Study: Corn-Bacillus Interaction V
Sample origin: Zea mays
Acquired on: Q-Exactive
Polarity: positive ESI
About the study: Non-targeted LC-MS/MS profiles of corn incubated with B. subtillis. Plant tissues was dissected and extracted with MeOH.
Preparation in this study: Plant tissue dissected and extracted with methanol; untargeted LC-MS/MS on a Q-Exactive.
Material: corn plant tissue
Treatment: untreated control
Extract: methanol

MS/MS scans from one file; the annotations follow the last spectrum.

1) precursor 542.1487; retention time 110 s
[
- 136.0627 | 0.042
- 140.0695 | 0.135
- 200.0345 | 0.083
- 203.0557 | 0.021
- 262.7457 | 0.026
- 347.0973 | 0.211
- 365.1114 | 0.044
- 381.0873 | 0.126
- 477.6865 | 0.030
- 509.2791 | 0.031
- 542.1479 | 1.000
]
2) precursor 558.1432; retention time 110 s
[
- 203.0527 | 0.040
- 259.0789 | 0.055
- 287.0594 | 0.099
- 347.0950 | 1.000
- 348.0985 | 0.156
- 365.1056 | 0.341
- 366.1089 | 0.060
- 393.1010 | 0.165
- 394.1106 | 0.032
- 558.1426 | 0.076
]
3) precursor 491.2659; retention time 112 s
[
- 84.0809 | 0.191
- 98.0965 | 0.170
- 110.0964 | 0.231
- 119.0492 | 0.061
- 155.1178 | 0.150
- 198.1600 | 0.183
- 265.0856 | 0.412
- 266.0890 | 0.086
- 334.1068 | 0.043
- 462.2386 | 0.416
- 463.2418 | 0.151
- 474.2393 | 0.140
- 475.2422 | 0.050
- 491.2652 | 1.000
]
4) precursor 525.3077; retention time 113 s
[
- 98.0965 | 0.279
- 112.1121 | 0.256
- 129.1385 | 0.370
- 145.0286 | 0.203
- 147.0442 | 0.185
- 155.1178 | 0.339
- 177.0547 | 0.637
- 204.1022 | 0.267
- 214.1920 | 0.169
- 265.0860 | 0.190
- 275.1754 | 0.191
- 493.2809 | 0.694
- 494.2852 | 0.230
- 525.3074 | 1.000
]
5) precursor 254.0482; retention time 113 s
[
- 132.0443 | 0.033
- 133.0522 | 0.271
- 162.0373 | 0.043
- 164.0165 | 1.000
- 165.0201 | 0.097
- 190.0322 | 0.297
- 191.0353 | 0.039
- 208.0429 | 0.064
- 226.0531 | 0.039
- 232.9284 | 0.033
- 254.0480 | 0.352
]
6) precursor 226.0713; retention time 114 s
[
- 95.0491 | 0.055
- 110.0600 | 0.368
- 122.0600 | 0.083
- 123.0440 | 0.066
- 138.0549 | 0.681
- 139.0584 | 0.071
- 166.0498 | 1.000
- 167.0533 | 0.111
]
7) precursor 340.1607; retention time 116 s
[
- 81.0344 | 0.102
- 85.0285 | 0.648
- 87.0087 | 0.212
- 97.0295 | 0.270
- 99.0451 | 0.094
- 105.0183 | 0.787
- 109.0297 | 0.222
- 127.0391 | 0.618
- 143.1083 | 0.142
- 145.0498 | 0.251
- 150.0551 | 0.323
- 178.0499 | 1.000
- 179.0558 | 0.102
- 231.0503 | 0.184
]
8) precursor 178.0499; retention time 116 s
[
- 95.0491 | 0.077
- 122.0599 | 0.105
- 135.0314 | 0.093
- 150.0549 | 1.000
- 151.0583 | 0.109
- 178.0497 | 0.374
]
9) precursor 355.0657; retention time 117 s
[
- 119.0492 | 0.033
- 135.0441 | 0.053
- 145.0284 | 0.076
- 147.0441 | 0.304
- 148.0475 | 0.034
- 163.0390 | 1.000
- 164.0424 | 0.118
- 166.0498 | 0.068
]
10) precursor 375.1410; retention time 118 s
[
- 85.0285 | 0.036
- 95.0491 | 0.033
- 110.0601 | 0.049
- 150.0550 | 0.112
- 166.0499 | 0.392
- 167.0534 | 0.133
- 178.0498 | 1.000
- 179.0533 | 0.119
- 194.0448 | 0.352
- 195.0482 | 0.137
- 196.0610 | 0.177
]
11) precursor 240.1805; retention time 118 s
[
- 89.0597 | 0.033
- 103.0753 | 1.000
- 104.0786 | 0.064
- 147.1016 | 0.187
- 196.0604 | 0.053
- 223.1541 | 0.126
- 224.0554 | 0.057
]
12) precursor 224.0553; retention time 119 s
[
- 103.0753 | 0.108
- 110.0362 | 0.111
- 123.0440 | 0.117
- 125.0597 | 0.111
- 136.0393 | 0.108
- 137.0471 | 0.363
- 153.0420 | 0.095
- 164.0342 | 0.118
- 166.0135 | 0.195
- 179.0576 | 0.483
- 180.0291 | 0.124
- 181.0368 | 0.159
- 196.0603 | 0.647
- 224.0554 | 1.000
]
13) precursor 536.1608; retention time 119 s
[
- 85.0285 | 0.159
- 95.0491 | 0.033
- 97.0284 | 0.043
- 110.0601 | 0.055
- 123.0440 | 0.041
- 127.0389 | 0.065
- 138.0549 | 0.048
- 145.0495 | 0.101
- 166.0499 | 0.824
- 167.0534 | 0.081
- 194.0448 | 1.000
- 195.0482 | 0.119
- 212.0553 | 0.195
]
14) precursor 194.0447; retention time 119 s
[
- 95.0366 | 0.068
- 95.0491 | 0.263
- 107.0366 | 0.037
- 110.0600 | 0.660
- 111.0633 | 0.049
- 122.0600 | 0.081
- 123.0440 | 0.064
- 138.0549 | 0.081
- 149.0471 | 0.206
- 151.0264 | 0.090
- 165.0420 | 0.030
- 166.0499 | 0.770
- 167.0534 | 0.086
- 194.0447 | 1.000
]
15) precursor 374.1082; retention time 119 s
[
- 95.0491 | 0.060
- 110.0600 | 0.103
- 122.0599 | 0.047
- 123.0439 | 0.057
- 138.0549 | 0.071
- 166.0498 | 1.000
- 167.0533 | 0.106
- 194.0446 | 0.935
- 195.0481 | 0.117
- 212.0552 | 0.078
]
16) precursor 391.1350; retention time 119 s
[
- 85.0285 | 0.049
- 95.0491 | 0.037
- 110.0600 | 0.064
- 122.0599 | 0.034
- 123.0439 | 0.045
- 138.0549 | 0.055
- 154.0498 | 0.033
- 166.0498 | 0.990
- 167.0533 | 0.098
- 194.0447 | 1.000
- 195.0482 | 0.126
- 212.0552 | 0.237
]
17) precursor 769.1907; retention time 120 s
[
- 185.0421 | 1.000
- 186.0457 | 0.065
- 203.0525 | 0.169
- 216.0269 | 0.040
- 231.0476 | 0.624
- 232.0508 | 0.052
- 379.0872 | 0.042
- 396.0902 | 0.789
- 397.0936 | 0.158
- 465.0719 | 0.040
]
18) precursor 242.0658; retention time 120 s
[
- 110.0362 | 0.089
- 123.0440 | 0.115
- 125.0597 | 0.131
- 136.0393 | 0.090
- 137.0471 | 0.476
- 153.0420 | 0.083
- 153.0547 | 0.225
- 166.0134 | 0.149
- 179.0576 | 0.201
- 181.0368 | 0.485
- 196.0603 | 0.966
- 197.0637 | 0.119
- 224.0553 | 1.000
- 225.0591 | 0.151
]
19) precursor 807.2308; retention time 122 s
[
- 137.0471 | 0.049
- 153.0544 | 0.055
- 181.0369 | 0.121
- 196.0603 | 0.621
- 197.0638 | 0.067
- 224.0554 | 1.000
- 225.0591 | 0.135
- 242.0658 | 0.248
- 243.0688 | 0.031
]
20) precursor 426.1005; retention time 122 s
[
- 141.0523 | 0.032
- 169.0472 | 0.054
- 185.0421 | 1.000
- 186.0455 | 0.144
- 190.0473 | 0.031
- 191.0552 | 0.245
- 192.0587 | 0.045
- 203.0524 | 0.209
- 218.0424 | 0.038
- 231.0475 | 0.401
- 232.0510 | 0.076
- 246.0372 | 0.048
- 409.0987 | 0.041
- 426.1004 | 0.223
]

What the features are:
1 (542.1487): C21H29NNaO14+; most likely C21H29NO14 as [M+Na]+. No structure assigned. Another ion of the same compound would help confirm this.
Peak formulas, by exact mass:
542.1479 C21H29NNaO14+ precursor
365.1114 C17H19NO8+•
347.0973 C14H19O10+
203.0557 C8H11O6+
200.0345 C11H6NO3+
2 (558.1432): C21H29NNaO15+; most likely C21H29NO15 as [M+Na]+. No structure assigned.
Possible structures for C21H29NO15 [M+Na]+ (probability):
COc1ccc2c(c1)OC(OC1OC(COC3OC(CO)C(O)C(O)C3O)C(O)C(O)C1O)C(=O)N2O (in silico) 7%
COc1ccc2c(c1)OC(OC1OC(CO)C(OC3OC(CO)C(O)C(O)C3O)C(O)C1O)C(=O)N2O (in silico) 5%
none of these 88%
Peak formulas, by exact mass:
558.1426 C21H29NNaO15+ precursor
365.1056 C12H22NaO11+
347.0950 C12H20NaO10+
287.0594 C8H15O11+
259.0789 C9H16NaO7+
3 (491.2659): C28H35N4O4+; most likely C28H34N4O4 as [M+H]+. No structure assigned.
Peak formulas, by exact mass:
491.2652 C28H35N4O4+ precursor
474.2393 C28H32N3O4+
462.2386 C27H32N3O4+
334.1068 C20H16NO4+
265.0856 C17H13O3+
198.1600 C10H20N3O+
155.1178 C8H15N2O+
119.0492 C8H7O+
110.0964 C7H12N+
98.0965 C6H12N+
84.0809 C5H10N+
4 (525.3077): C29H41N4O5+; most likely C29H40N4O5 as [M+H]+. No structure assigned.
Possible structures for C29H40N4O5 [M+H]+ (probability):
COc1cc(C=CC(=O)N(CCCNCCCCNCCCN)C(=O)C=Cc2ccc(O)cc2)ccc1O 16%
COc1cc(C=CC(=O)N2CCCCNCCCNC(c3ccc(O)cc3)CC(=O)NCCC2)ccc1O (in silico) 9%
none of these 75%
Peak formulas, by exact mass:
525.3074 C29H41N4O5+ precursor
493.2809 C28H37N4O4+
275.1754 C16H23N2O2+
265.0860 C17H13O3+
214.1920 C11H24N3O+
204.1022 C12H14NO2+
177.0547 C10H9O3+
155.1178 C8H15N2O+
147.0442 C9H7O2+
145.0286 C9H5O2+
129.1385 C7H17N2+
112.1121 C7H14N+
98.0965 C6H12N+
5 (254.0482): The ion is C11H12NO4S+. Class: Indoles and derivatives.
Peak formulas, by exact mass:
254.0480 C11H12NO4S+ precursor
208.0429 C10H10NO2S+
190.0322 C10H8NOS+
164.0165 C8H6NOS+
162.0373 C9H8NS+
133.0522 C8H7NO+•
6 (226.0713): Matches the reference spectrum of HDMBOA. Formula C10H11NO5, ion [M+H]+, structure c1cc2c(cc1OC)OC(O)C(=O)N2OC. A positional isomer or stereoisomer could give the same spectrum.
Peak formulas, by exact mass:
166.0498 C8H8NO3+
138.0549 C7H8NO2+
122.0600 C7H8NO+
110.0600 C6H8NO+
7 (340.1607): The ion is C13H26NO9+.
Peak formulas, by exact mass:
178.0499 C9H8NO3+
150.0551 C8H8NO2+
145.0498 C6H9O4+
127.0391 C6H7O3+
105.0183 C3H5O4+
99.0451 C5H7O2+
87.0087 C3H3O3+
85.0285 C4H5O2+
81.0344 C5H5O+
8 (178.0499): The ion is C9H8NO3+. Possibly formed in the source.
Peak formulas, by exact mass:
178.0497 C9H8NO3+ precursor
150.0549 C8H8NO2+
122.0599 C7H8NO+
95.0491 C6H7O+
9 (355.0657): C15H15O10+; most likely C15H14O10 as [M+H]+. No structure assigned. Another ion of the same compound would help confirm this.
Peak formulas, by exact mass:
163.0390 C9H7O3+
147.0441 C9H7O2+
145.0284 C9H5O2+
135.0441 C8H7O2+
10 (375.1410): C15H23N2O9+; most likely C15H19NO9 as [M+NH4]+. No structure assigned.
Possible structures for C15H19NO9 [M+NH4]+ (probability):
HMBOA + O-Hex, COc1ccc2c(c1)OC(OC1OC(CO)C(O)C(O)C1O)C(=O)N2 40%
COc1ccc2c(c1)OC(C1OC(CO)C(O)C(O)C1O)C(=O)N2O 3%
none of these 57%
Peak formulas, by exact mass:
196.0610 C9H10NO4+
194.0448 C9H8NO4+
178.0498 C9H8NO3+
166.0499 C8H8NO3+
150.0550 C8H8NO2+
110.0601 C6H8NO+
11 (240.1805): Tetraglyme, COCCOCCOCCOCCOC; C10H22O5, [M+NH4]+. No standard was run. Class: Organooxygen compounds.
Possible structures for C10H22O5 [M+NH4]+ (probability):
Tetraglyme, COCCOCCOCCOCCOC 98%
none of these 2%
Peak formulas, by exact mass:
223.1541 C10H23O5+
147.1016 C7H15O3+ (*CCOCCOCCOC)
103.0753 C5H11O2+ (*CCOCCOC)
12 (224.0553): The ion is C10H10NO5+. Possibly formed in the source.
Peak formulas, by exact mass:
224.0554 C10H10NO5+ precursor
196.0603 C9H10NO4+
181.0368 C8H7NO4+•
180.0291 C8H6NO4+
179.0576 C9H9NO3+•
166.0135 C7H4NO4+
164.0342 C8H6NO3+
153.0420 C7H7NO3+•
137.0471 C7H7NO2+•
136.0393 C7H6NO2+
125.0597 C7H9O2+
123.0440 C7H7O2+
110.0362 C6H6O2+•
13 (536.1608): The ion is C21H30NO15+. Class: Benzoxazines.
Peak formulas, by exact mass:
212.0553 C9H10NO5+
194.0448 C9H8NO4+
166.0499 C8H8NO3+
145.0495 C6H9O4+
138.0549 C7H8NO2+
127.0389 C6H7O3+
123.0440 C7H7O2+
110.0601 C6H8NO+
97.0284 C5H5O2+
85.0285 C4H5O2+
14 (194.0447): The ion is C9H8NO4+. Possibly formed in the source.
Peak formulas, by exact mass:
194.0447 C9H8NO4+ precursor
166.0499 C8H8NO3+
151.0264 C7H5NO3+•
149.0471 C8H7NO2+•
138.0549 C7H8NO2+
123.0440 C7H7O2+
122.0600 C7H8NO+
110.0600 C6H8NO+
95.0491 C6H7O+
15 (374.1082): Level 3: C15H19NO10 | [M+H]+ | DIMBOA + O-Hex or isomer | COc1ccc2c(c1)OC(OC1OC(CO)C(O)C(O)C1O)C(=O)N2O. (Organic oxygen compounds / Organooxygen compounds).
Peak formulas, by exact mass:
212.0552 C9H10NO5+
194.0446 C9H8NO4+
166.0498 C8H8NO3+
138.0549 C7H8NO2+
122.0599 C7H8NO+
110.0600 C6H8NO+
95.0491 C6H7O+
16 (391.1350): DIMBOA + O-Hex, COc1ccc2c(c1)OC(OC1OC(CO)C(O)C(O)C1O)C(=O)N2O or a close isomer (C15H19NO10, [M+NH4]+). Class: Organooxygen compounds.
Possible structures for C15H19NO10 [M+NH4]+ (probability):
DIMBOA + O-Hex, COc1ccc2c(c1)OC(OC1OC(CO)C(O)C(O)C1O)C(=O)N2O 90%
none of these 10%
Peak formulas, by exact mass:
212.0552 C9H10NO5+
194.0447 C9H8NO4+
166.0498 C8H8NO3+
138.0549 C7H8NO2+
123.0439 C7H7O2+
110.0600 C6H8NO+
85.0285 C4H5O2+
17 (769.1907): The ion is C30H38N2NaO20+.
Peak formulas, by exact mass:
396.0902 C15H19NNaO10+
231.0476 C7H12NaO7+
216.0269 C9H7NNaO4+
203.0525 C6H12NaO6+
185.0421 C6H10NaO5+
18 (242.0658): The ion is C10H12NO6+.
Peak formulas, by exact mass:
224.0553 C10H10NO5+
196.0603 C9H10NO4+
181.0368 C8H7NO4+•
179.0576 C9H9NO3+•
166.0134 C7H4NO4+
153.0547 C8H9O3+
137.0471 C7H7NO2+•
136.0393 C7H6NO2+
125.0597 C7H9O2+
123.0440 C7H7O2+
19 (807.2308): The ion is C32H43N2O22+. Class: Organooxygen compounds.
Possible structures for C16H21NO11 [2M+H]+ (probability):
COc1ccc2c(c1OC)OC(OC1OC(CO)C(O)C(O)C1O)C(=O)N2O 30%
none of these 70%
Peak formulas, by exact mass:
242.0658 C10H12NO6+
224.0554 C10H10NO5+
196.0603 C9H10NO4+
181.0369 C8H7NO4+•
153.0544 C8H9O3+
20 (426.1005): C16H21NNaO11+; most likely C16H21NO11 as [M+Na]+. No structure assigned. Class: Organooxygen compounds.
Possible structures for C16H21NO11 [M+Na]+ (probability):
COc1ccc2c(c1OC)OC(OC1OC(CO)C(O)C(O)C1O)C(=O)N2O 46%
COc1ccc2c(c1)OC(O)(C1(O)C(O)OC(CO)C(O)C1O)C(=O)N2OC 5%
COc1cc2c(cc1OC)N(O)C(=O)C(OC1OC(CO)C(O)C(O)C1O)O2 (in silico) 4%
COc1c(CO)ccc2c1OC(OC1OC(CO)C(O)C(O)C1O)C(=O)N2O 4%
none of these 41%
Peak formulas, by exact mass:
426.1004 C16H21NNaO11+ precursor
246.0372 C10H9NNaO5+
231.0475 C7H12NaO7+
203.0524 C6H12NaO6+
191.0552 C7H11O6+
185.0421 C6H10NaO5+
169.0472 C6H10NaO4+
